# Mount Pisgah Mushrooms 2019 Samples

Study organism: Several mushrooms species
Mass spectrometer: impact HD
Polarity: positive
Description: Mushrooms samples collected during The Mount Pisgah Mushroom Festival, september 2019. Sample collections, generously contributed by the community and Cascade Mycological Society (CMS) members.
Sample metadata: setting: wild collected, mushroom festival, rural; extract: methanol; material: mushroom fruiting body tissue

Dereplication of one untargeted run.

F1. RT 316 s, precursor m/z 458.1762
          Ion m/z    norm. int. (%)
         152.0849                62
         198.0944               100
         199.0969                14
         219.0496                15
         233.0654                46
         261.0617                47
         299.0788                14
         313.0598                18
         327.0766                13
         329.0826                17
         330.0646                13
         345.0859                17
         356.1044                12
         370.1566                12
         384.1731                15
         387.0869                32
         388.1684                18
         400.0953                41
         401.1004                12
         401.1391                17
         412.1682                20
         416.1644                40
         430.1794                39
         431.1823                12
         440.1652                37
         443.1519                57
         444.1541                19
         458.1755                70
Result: Formula C21H21F2N7O3 ([M+H]+), rings plus double bonds: 14. No structure assigned.
Peak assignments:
458.1755 = C21H22F2N7O3+ precursor
443.1519 = C20H19F2N7O3+•
440.1652 = C21H20F2N7O2+ loss of H2O
430.1794 = C20H22F2N7O2+ loss of CO
416.1644 = C19H20F2N7O2+ loss of C2H2O
412.1682 = C20H20F2N7O+ loss of CH2O2
400.0953 = C17H12F2N7O3+ loss of C4H10
387.0869 = C16H11F2N7O3+•
384.1731 = C19H20F2N7+ loss of C2H2O3
356.1044 = C19H11FN7+ loss of C2H11FO3
329.0826 = C19H10FN4O+ loss of C2H12FN3O2
327.0766 = C15H10FN5O3+•
313.0598 = C14H8FN5O3+•
261.0617 = C9H7N7O3+•
198.0944 = C7H14F2NO3+

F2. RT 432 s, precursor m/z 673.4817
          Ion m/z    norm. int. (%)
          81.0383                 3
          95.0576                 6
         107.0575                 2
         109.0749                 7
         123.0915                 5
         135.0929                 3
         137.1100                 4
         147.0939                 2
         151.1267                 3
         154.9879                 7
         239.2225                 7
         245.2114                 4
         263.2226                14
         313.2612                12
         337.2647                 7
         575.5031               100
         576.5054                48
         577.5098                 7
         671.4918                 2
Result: Likely formula C37H69O8P ([M+H]+, ion C37H70O8P+). Class: Glycerophospholipids.
Peak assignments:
575.5031 = C37H67O4+ loss of H3PO4
263.2226 = C14H31O4+
245.2114 = C14H29O3+

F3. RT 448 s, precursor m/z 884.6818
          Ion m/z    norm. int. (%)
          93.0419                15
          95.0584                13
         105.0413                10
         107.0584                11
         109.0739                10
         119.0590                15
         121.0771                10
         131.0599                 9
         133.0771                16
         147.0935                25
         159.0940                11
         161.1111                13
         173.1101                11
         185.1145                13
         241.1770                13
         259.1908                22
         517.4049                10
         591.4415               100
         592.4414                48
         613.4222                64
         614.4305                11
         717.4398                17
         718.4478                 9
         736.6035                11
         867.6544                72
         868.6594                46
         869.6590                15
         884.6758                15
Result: triacylglycerol; TG 54:12; C57H86O6; [M+NH4]+.
Peak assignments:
884.6758 = C57H90NO6+ precursor
868.6594 = C57H88O6+•
867.6544 = C57H87O6+ loss of NH3
736.6035 = C51H78NO2+ loss of C6H12O4
614.4305 = C41H58O4+•
613.4222 = C41H57O4+
591.4415 = C39H59O4+
517.4049 = C36H53O2+
259.1908 = C14H27O4+

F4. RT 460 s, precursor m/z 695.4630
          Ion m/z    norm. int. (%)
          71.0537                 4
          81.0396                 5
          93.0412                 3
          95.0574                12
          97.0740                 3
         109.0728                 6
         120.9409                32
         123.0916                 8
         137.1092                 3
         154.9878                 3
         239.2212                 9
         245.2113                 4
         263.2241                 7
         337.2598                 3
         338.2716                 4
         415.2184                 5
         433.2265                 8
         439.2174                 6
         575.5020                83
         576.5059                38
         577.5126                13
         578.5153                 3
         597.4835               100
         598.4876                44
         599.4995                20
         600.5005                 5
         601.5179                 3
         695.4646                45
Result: [M+Na]+ of PA 34:2, C37H69O8P.
Peak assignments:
695.4646 = C37H69NaO8P+ precursor
599.4995 = C37H68NaO4+ loss of HO4P
597.4835 = C37H66NaO4+ loss of H3PO4
575.5020 = C35H68NaO4+ loss of C2HO4P
245.2113 = C14H29O3+
